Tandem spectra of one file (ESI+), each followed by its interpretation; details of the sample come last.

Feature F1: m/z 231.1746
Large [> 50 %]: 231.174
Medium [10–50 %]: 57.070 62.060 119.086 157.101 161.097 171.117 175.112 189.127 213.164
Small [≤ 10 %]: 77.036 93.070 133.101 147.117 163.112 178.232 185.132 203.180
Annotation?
Ion formula C16H23O+; adduct and structure open. Estimated probability 0.99. Eluted at 301 s.
Peak assignments: m/z 57.070 C4H9+; m/z 93.070 C7H9+; m/z 119.086 C9H11+; m/z 133.101 C10H13+ (C6H10O lost); m/z 147.117 C11H15+ (C5H8O lost); m/z 157.101 C12H13+ (C4H10O lost); m/z 161.097 C11H13O+ (C5H10 lost); m/z 163.112 C11H15O+ (C5H8 lost); m/z 171.117 C13H15+ (C3H8O lost); m/z 175.112 C12H15O+ (C4H8 lost); m/z 189.127 C13H17O+ (C3H6 lost); m/z 203.180 C15H23+ (CO lost); m/z 213.164 C16H21+ (H2O lost); m/z 231.174 C16H23O+ (precursor)

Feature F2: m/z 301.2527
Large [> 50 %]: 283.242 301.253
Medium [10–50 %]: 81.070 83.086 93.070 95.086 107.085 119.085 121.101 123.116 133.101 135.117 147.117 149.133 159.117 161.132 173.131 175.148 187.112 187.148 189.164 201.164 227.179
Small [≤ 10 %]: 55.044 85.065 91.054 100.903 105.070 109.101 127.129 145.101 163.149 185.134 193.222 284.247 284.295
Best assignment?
Ion formula C21H33O+; adduct and structure open. Likely class: Steroids and steroid derivatives. Estimated probability 1.00. Eluted at 368 s.
Peak assignments: m/z 81.070 C6H9+; m/z 83.086 C6H11+; m/z 85.065 C5H9O+; m/z 91.054 C7H7+; m/z 93.070 C7H9+; m/z 95.086 C7H11+; m/z 105.070 C8H9+; m/z 107.085 C8H11+; m/z 109.101 C8H13+; m/z 119.085 C9H11+; m/z 121.101 C9H13+; m/z 123.116 C9H15+; m/z 133.101 C10H13+; m/z 135.117 C10H15+; m/z 145.101 C11H13+; m/z 147.117 C11H15+; m/z 149.133 C11H17+; m/z 159.117 C12H15+; m/z 161.132 C12H17+; m/z 163.149 C12H19+; m/z 175.148 C13H19+; m/z 187.112 C13H15O+; m/z 187.148 C14H19+; m/z 189.164 C14H21+; m/z 201.164 C15H21+; m/z 227.179 C17H23+ (C4H10O lost); m/z 283.242 C21H31+ (H2O lost); m/z 301.253 C21H33O+ (precursor)

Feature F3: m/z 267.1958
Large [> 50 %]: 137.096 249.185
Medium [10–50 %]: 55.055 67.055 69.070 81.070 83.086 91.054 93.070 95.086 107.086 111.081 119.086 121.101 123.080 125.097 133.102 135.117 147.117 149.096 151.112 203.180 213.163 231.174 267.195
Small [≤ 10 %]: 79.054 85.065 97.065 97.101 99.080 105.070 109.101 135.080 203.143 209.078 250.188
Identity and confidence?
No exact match. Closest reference: FA 18:2;O3 ([M+H-2H2O]+ 293.2111), shifted by -26.0157 (-C2H2). (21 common, 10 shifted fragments) That gives C16H27O3+. The scaffold is a hypothesis. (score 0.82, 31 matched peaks). Eluted at 266 s.
Peak assignments: m/z 55.055 C4H7+; m/z 67.055 C5H7+; m/z 69.070 C5H9+; m/z 79.054 C6H7+; m/z 81.070 C6H9+; m/z 83.086 C6H11+; m/z 91.054 C7H7+; m/z 93.070 C7H9+; m/z 95.086 C7H11+; m/z 97.065 C6H9O+; m/z 97.101 C7H13+; m/z 99.080 C6H11O+; m/z 105.070 C8H9+; m/z 107.086 C8H11+; m/z 109.101 C8H13+; m/z 111.081 C7H11O+; m/z 119.086 C9H11+; m/z 121.101 C9H13+; m/z 123.080 C8H11O+; m/z 125.097 C8H13O+; m/z 133.102 C10H13+; m/z 135.080 C9H11O+; m/z 135.117 C10H15+; m/z 137.096 C9H13O+; m/z 147.117 C11H15+; m/z 149.096 C10H13O+; m/z 151.112 C10H15O+; m/z 203.180 C15H23+ (CH2O2 + H2O lost); m/z 213.163 C16H21+ (3 H2O lost); m/z 231.174 C16H23O+ (2 H2O lost); m/z 249.185 C16H25O2+ (H2O lost); m/z 267.195 C16H27O3+ (precursor)

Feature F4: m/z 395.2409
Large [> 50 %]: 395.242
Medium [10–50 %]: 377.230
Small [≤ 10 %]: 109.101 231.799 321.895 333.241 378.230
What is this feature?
Ion formula C20H36NaO6+; adduct and structure open. Estimated probability 0.95. Eluted at 269 s.
Peak assignments: m/z 109.101 C8H13+; m/z 333.241 C19H34NaO3+ (CH2O3 lost); m/z 377.230 C20H34NaO5+ (H2O lost); m/z 395.242 C20H36NaO6+ (precursor)

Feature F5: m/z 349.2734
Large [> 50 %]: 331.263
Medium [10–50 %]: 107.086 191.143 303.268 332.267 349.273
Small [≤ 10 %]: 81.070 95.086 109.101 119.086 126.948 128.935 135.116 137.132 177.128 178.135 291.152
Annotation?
Ion formula C22H37O3+; adduct and structure open. Estimated probability 1.00. Eluted at 356 s.
Peak assignments: m/z 81.070 C6H9+; m/z 95.086 C7H11+; m/z 107.086 C8H11+; m/z 109.101 C8H13+; m/z 119.086 C9H11+; m/z 135.116 C10H15+; m/z 137.132 C10H17+; m/z 177.128 C12H17O+; m/z 191.143 C13H19O+; m/z 303.268 C21H35O+ (CH2O2 lost); m/z 331.263 C22H35O2+ (H2O lost); m/z 349.273 C22H37O3+ (precursor)

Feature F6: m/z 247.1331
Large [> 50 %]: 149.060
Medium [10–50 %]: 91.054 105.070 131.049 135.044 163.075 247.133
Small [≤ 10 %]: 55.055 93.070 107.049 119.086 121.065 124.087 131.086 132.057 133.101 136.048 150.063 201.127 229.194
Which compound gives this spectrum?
Ion formula C15H19O3+; adduct and structure open. Estimated probability 1.00. Eluted at 281 s.
Peak assignments: m/z 91.054 C7H7+; m/z 105.070 C8H9+; m/z 107.049 C7H7O+; m/z 121.065 C8H9O+; m/z 131.049 C9H7O+; m/z 135.044 C8H7O2+; m/z 149.060 C9H9O2+ (C6H10O lost); m/z 163.075 C10H11O2+ (C5H8O lost); m/z 247.133 C15H19O3+ (precursor)

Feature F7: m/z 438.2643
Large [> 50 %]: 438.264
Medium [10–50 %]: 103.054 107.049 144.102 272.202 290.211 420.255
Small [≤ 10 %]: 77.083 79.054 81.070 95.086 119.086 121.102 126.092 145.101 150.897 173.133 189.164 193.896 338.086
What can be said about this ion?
Tentative composition C27H36NO4+. Estimated probability 0.70. Eluted at 283 s.
Peak assignments: m/z 79.054 C6H7+; m/z 81.070 C6H9+; m/z 95.086 C7H11+; m/z 103.054 C8H7+; m/z 107.049 C7H7O+; m/z 119.086 C9H11+; m/z 121.102 C9H13+; m/z 126.092 C7H12NO+; m/z 144.102 C7H14NO2+; m/z 145.101 C11H13+; m/z 173.133 C13H17+; m/z 189.164 C14H21+; m/z 272.202 C18H26NO+; m/z 420.255 C27H34NO3+ (H2O lost); m/z 438.264 C27H36NO4+ (precursor)

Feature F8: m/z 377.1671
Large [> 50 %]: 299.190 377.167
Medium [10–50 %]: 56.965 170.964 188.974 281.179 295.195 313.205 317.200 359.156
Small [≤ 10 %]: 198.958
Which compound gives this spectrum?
Unknown. Eluted at 351 s.

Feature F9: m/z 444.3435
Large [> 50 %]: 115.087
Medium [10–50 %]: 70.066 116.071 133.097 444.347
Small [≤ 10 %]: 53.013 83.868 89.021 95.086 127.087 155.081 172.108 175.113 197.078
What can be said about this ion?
Likely formula C23H45N3O5 ([M+H]+, ion C23H46N3O5+). Likely class: Carboxylic acids and derivatives. Estimated probability 0.96. Eluted at 325 s.
Peak assignments: m/z 70.066 C4H8N+; m/z 95.086 C7H11+; m/z 115.087 C5H11N2O+; m/z 116.071 C5H10NO2+; m/z 127.087 C6H11N2O+; m/z 133.097 C5H13N2O2+; m/z 155.081 C7H11N2O2+; m/z 172.108 C7H14N3O2+; m/z 444.347 C23H46N3O5+ (precursor)
Chance of each structure for C23H45N3O5 [M+H]+: 21% CCCCCCCCCCCCCC(O)CC(=O)NCC(=O)NC(CCCN)C(=O)O (in silico); 79% none of these

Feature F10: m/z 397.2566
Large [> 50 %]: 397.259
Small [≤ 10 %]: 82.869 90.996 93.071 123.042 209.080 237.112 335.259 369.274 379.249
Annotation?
Unassigned. Eluted at 251 s.

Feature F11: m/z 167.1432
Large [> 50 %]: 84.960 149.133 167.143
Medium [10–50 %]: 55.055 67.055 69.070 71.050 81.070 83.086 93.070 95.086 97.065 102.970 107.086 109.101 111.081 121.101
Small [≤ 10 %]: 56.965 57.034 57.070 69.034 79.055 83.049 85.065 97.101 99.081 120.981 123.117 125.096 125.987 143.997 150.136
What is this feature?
Ion formula C11H19O+; adduct and structure open. Estimated probability 1.00. Eluted at 322 s.
Peak assignments: m/z 55.055 C4H7+; m/z 57.034 C3H5O+; m/z 57.070 C4H9+; m/z 67.055 C5H7+; m/z 69.070 C5H9+ (C6H10O lost); m/z 71.050 C4H7O+ (C7H12 lost); m/z 79.055 C6H7+ (C5H12O lost); m/z 81.070 C6H9+ (C5H10O lost); m/z 83.049 C5H7O+ (C6H12 lost); m/z 83.086 C6H11+ (C5H8O lost); m/z 85.065 C5H9O+ (C6H10 lost); m/z 93.070 C7H9+ (C4H10O lost); m/z 95.086 C7H11+ (C4H8O lost); m/z 97.065 C6H9O+ (C5H10 lost); m/z 97.101 C7H13+ (C4H6O lost); m/z 107.086 C8H11+ (C3H8O lost); m/z 109.101 C8H13+ (C3H6O lost); m/z 111.081 C7H11O+ (C4H8 lost); m/z 121.101 C9H13+ (C2H6O lost); m/z 123.117 C9H15+ (C2H4O lost); m/z 125.096 C8H13O+ (C3H6 lost); m/z 149.133 C11H17+ (H2O lost); m/z 167.143 C11H19O+ (precursor)

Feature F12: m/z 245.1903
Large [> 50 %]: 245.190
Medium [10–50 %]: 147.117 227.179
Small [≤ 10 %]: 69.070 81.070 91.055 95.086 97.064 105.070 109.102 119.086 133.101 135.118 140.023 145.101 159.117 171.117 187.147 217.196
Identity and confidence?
Ion formula C17H25O+; adduct and structure open. Estimated probability 1.00. Eluted at 277 s.
Peak assignments: m/z 69.070 C5H9+; m/z 81.070 C6H9+; m/z 91.055 C7H7+; m/z 95.086 C7H11+; m/z 97.064 C6H9O+; m/z 105.070 C8H9+; m/z 109.102 C8H13+; m/z 119.086 C9H11+; m/z 133.101 C10H13+; m/z 135.118 C10H15+; m/z 145.101 C11H13+; m/z 147.117 C11H15+ (C6H10O lost); m/z 159.117 C12H15+ (C5H10O lost); m/z 171.117 C13H15+ (C4H10O lost); m/z 217.196 C16H25+ (CO lost); m/z 227.179 C17H23+ (H2O lost); m/z 245.190 C17H25O+ (precursor)

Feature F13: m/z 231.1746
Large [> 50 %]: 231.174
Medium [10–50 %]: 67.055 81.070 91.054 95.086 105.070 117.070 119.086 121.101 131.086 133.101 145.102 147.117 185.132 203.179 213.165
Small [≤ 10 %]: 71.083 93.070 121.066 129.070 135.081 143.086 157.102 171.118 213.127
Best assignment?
Ion formula C16H23O+; adduct and structure open. Estimated probability 1.00. Eluted at 267 s.
Peak assignments: m/z 67.055 C5H7+; m/z 81.070 C6H9+; m/z 91.054 C7H7+; m/z 93.070 C7H9+; m/z 95.086 C7H11+; m/z 105.070 C8H9+; m/z 117.070 C9H9+; m/z 119.086 C9H11+; m/z 121.066 C8H9O+; m/z 121.101 C9H13+; m/z 129.070 C10H9+; m/z 131.086 C10H11+; m/z 133.101 C10H13+ (C6H10O lost); m/z 135.081 C9H11O+ (C7H12 lost); m/z 143.086 C11H11+ (C5H12O lost); m/z 145.102 C11H13+ (C5H10O lost); m/z 147.117 C11H15+ (C5H8O lost); m/z 157.102 C12H13+ (C4H10O lost); m/z 185.132 C14H17+ (C2H6O lost); m/z 203.179 C15H23+ (CO lost); m/z 213.165 C16H21+ (H2O lost); m/z 231.174 C16H23O+ (precursor)

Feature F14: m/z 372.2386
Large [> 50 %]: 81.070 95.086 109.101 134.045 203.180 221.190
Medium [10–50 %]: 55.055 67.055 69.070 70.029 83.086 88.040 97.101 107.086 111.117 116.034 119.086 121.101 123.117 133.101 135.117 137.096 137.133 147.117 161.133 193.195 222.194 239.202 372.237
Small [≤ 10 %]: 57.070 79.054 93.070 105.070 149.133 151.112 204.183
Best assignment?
Ion formula C19H34NO6+; adduct and structure open. Estimated probability 0.98. Eluted at 328 s.
Peak assignments: m/z 55.055 C4H7+; m/z 57.070 C4H9+; m/z 67.055 C5H7+; m/z 69.070 C5H9+; m/z 70.029 C3H4NO+; m/z 79.054 C6H7+; m/z 81.070 C6H9+; m/z 83.086 C6H11+; m/z 88.040 C3H6NO2+; m/z 93.070 C7H9+; m/z 95.086 C7H11+; m/z 97.101 C7H13+; m/z 105.070 C8H9+; m/z 107.086 C8H11+; m/z 109.101 C8H13+; m/z 111.117 C8H15+; m/z 116.034 C4H6NO3+; m/z 119.086 C9H11+; m/z 121.101 C9H13+; m/z 123.117 C9H15+; m/z 133.101 C10H13+; m/z 134.045 C4H8NO4+; m/z 135.117 C10H15+; m/z 137.096 C9H13O+; m/z 137.133 C10H17+; m/z 147.117 C11H15+; m/z 149.133 C11H17+; m/z 151.112 C10H15O+; m/z 161.133 C12H17+; m/z 193.195 C14H25+; m/z 203.180 C15H23+; m/z 221.190 C15H25O+; m/z 372.237 C19H34NO6+ (precursor)

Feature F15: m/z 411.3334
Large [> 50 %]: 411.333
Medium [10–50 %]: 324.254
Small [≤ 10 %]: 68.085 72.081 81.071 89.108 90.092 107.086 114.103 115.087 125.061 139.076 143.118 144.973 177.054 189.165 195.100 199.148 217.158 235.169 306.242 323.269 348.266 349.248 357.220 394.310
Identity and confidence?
Likely formula C22H42N4O3 ([M+H]+, ion C22H43N4O3+). Estimated probability 0.70. Eluted at 253 s.
Peak assignments: m/z 72.081 C4H10N+; m/z 81.071 C6H9+; m/z 89.108 C4H13N2+; m/z 90.092 C4H12NO+; m/z 107.086 C8H11+; m/z 114.103 C5H12N3+; m/z 115.087 C5H11N2O+; m/z 125.061 C7H9O2+; m/z 139.076 C8H11O2+; m/z 143.118 C7H15N2O+; m/z 177.054 C10H9O3+; m/z 189.165 C14H21+; m/z 195.100 C9H13N3O2+•; m/z 199.148 C15H19+; m/z 217.158 C15H21O+; m/z 235.169 C15H23O2+; m/z 306.242 C17H30N4O+•; m/z 323.269 C19H35N2O2+ (C3H8N2O lost); m/z 324.254 C19H34NO3+ (C3H9N3 lost); m/z 411.333 C22H43N4O3+ (precursor)

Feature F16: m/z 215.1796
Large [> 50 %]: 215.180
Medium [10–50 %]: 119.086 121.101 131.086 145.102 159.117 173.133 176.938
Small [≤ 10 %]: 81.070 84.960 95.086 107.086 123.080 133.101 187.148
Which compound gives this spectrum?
Ion formula C16H23+; adduct and structure open. Estimated probability 1.00. Eluted at 284 s.
Peak assignments: m/z 81.070 C6H9+; m/z 95.086 C7H11+; m/z 107.086 C8H11+; m/z 119.086 C9H11+ (C7H12 lost); m/z 121.101 C9H13+ (C7H10 lost); m/z 131.086 C10H11+ (C6H12 lost); m/z 133.101 C10H13+ (C6H10 lost); m/z 145.102 C11H13+ (C5H10 lost); m/z 159.117 C12H15+ (C4H8 lost); m/z 173.133 C13H17+ (C3H6 lost); m/z 187.148 C14H19+ (C2H4 lost); m/z 215.180 C16H23+ (precursor)

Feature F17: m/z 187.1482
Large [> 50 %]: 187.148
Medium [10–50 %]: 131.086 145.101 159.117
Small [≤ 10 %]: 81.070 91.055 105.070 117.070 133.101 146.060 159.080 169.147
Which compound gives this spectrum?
Ion formula C14H19+; adduct and structure open. Estimated probability 1.00. Eluted at 256 s.
Peak assignments: m/z 81.070 C6H9+; m/z 91.055 C7H7+ (C7H12 lost); m/z 105.070 C8H9+ (C6H10 lost); m/z 117.070 C9H9+ (C5H10 lost); m/z 131.086 C10H11+ (C4H8 lost); m/z 133.101 C10H13+ (C4H6 lost); m/z 145.101 C11H13+ (C3H6 lost); m/z 159.117 C12H15+ (C2H4 lost); m/z 187.148 C14H19+ (precursor)

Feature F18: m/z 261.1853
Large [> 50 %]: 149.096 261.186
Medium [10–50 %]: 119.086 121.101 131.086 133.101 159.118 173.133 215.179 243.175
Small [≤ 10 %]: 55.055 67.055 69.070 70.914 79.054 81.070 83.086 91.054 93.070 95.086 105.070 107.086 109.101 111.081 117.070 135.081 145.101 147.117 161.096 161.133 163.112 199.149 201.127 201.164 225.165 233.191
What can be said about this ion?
Ion formula C17H25O2+; adduct and structure open. Estimated probability 1.00. Eluted at 283 s.
Peak assignments: m/z 55.055 C4H7+; m/z 67.055 C5H7+; m/z 69.070 C5H9+; m/z 79.054 C6H7+; m/z 81.070 C6H9+; m/z 83.086 C6H11+; m/z 91.054 C7H7+; m/z 93.070 C7H9+; m/z 95.086 C7H11+; m/z 105.070 C8H9+; m/z 107.086 C8H11+; m/z 109.101 C8H13+; m/z 111.081 C7H11O+; m/z 117.070 C9H9+; m/z 119.086 C9H11+; m/z 121.101 C9H13+; m/z 131.086 C10H11+; m/z 133.101 C10H13+; m/z 135.081 C9H11O+; m/z 145.101 C11H13+; m/z 147.117 C11H15+; m/z 149.096 C10H13O+; m/z 159.118 C12H15+; m/z 161.096 C11H13O+; m/z 161.133 C12H17+; m/z 163.112 C11H15O+ (C6H10O lost); m/z 173.133 C13H17+ (C4H8O2 lost); m/z 199.149 C15H19+ (C2H6O2 lost); m/z 201.127 C14H17O+ (C3H8O lost); m/z 201.164 C15H21+ (C2H4O2 lost); m/z 215.179 C16H23+ (CH2O2 lost); m/z 225.165 C17H21+ (2 H2O lost); m/z 233.191 C16H25O+ (CO lost); m/z 243.175 C17H23O+ (H2O lost); m/z 261.186 C17H25O2+ (precursor)

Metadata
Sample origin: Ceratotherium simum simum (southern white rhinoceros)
Instrument: Q Exactive
Sex: female
Extract: methanol-water (1:1)
Setting: zoo
Method: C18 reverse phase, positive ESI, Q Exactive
Latitude and longitude as deposited: 32.88 N, 117.23 W
Health: healthy
Material: feces
Title: SD Zoo - Rhino fecal samples 2019
Keywords: Rhino, fecal
